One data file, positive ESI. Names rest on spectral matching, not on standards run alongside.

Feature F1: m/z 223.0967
191.0702 : 100 [C11H11O3+ loss of CH4O], 192.0779 : 100 [C11H12O3+•], 55.0184 : 94 [C3H3O+], 223.0965 : 66 [C12H15O4+ precursor], 163.0753 : 40 [C10H11O2+ loss of C2H4O2], 205.0859 : 24 [C12H13O3+ loss of H2O], 177.0545 : 20 [C10H9O3+ feruloyl acylium], 190.0624 : 18 [C11H10O3+•], 167.0703 : 16 [C9H11O3+ from *c1cc(OC)c(OC)c(OC)c1], 195.1015 : 15 [C11H15O3+ loss of CO], 180.0779 : 15 [C10H12O3+•], 152.0467 : 9, 161.0597 : 8 [C10H9O2+ loss of C2H6O2], 71.0495 : 8, 165.0548 : 7 [C9H9O3+ loss of C3H6O], 160.0517 : 7, 133.0647 : 7 [C9H9O+ loss of C3H6O3], 208.0728 : 7, 153.1274 : 6, 193.0855 : 6, 69.0338 : 6, 176.0466 : 5, 149.1325 : 5, 148.0516 : 5, 105.0697 : 5, 195.0649 : 4, 135.0803 : 4, 149.0596 : 4 [C9H9O2+ loss of C3H6O2]
Annotation: Neutral formula C12H14O4 ([M+H]+); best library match 3,4,5-trimethoxycinnamic aldehyde, SMILES COc1cc(C=CC=O)cc(OC)c1OC. RT = 4.1 min

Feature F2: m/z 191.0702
163.0753 : 100 [C10H11O2+ loss of CO], 191.0700 : 98 [C11H11O3+ precursor], 148.0826 : 21, 133.0646 : 18 [C9H9O+ loss of C2H2O2], 148.0519 : 9, 176.0468 : 6, 167.9770 : 5, 105.0698 : 4 [C8H9+ loss of C3H2O3], 139.0770 : 4, 157.0884 : 3
Annotation: Composition C11H11O3+; not identified further. RT = 3.9 min

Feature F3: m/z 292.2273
292.2270 : 100 [C18H30NO2+ precursor], 274.2168 : 21 [C18H28NO+ loss of H2O], 246.2198 : 2, 120.0802 : 1 [C8H10N+], 181.7974 : 1, 228.8226 : 1
Annotation: C18H30NO2+; most likely C18H29NO2 as [M+H]+. No structure assigned. RT = 4.1 min.
Possible structures (probability): CC12CCC3C(CCC4NC(=O)CCC43C)C1CCC2O as [M+H]+: 11%; CC12CCC3C(CCC4C(=O)NCCC43C)C1CCC2O as [M+H]+: 7%; CC12CCC3C(CCC45CC34CCC5=O)C1CCC2O as [M+NH4]+: 5%; none of these: 77%

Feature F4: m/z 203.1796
203.1794 : 100 [C15H23+ precursor], 147.1167 : 41 [C11H15+ loss of C4H8], 133.1011 : 35 [C10H13+ loss of C5H10], 119.0855 : 28 [C9H11+ loss of C6H12], 161.1325 : 24 [C12H17+ loss of C3H6], 105.0698 : 14 [C8H9+ loss of C7H14], 95.0855 : 13 [C7H11+], 109.1012 : 11 [C8H13+ loss of C7H10], 81.0700 : 9 [C6H9+], 121.1011 : 8 [C9H13+ loss of C6H10], 107.0855 : 7 [C8H11+ loss of C7H12], 69.0701 : 6 [C5H9+], 160.1248 : 5 [C12H16+•], 135.1170 : 5 [C10H15+ loss of C5H8], 145.1013 : 5 [C11H13+ loss of C4H10], 56.9653 : 4, 83.0858 : 4 [C6H11+], 175.1479 : 4 [C13H19+ loss of C2H4], 93.0698 : 3 [C7H9+], 123.1169 : 3 [C9H15+ loss of C6H8], 91.0542 : 2 [C7H7+], 67.0546 : 2 [C5H7+], 55.0547 : 2 [C4H7+], 159.1171 : 2 [C12H15+ loss of C3H8], 57.0703 : 2 [C4H9+], 115.0066 : 2, 133.0168 : 2, 97.1010 : 1
Annotation: Composition C15H23+; not identified further. RT = 3.8 min

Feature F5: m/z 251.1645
251.1642 : 100 [C15H23O3+ precursor], 191.1066 : 85 [C12H15O2+ loss of C3H8O], 163.1118 : 67 [C11H15O+ loss of C4H8O2], 208.1093 : 53 [C12H16O3+•], 223.1691 : 50 [C14H23O2+ loss of CO], 233.1536 : 46 [C15H21O2+ loss of H2O], 205.1589 : 35 [C14H21O+ loss of CH2O2], 209.1174 : 34 [C12H17O3+ loss of C3H6], 121.1011 : 34 [C9H13+], 121.0648 : 29 [C8H9O+], 107.0855 : 26 [C8H11+], 145.1012 : 26 [C11H13+], 71.0494 : 25 [C4H7O+], 191.1426 : 18 [C13H19O+ loss of C2H4O2], 135.1168 : 15 [C10H15+], 149.0955 : 14 [C10H13O+], 215.1423 : 14 [C15H19O+ loss of 2 H2O], 153.1277 : 14 [C10H17O+ loss of C5H6O2], 173.0965 : 13 [C12H13O+ loss of C3H10O2], 119.0856 : 13 [C9H11+], 187.1485 : 12 [C14H19+ loss of CH2O2 + H2O], 69.0338 : 12 [C4H5O+], 177.0911 : 11 [C11H13O2+ loss of C4H10O], 175.1113 : 11 [C12H15O+ loss of C3H8O2], 81.0700 : 11 [C6H9+], 173.1321 : 11 [C13H17+ loss of C2H6O3], 133.1013 : 10 [C10H13+], 95.0855 : 10 [C7H11+]
Annotation: Composition C15H23O3+; not identified further. RT = 4.1 min

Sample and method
Acquired on: Q Exactive
Preparation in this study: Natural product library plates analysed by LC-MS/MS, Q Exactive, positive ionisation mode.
Run details: method: Q Exactive, positive mode; material: natural product library plate
Project: NIH NPAC ACONN Natural Products - Q-Exactive - Positive
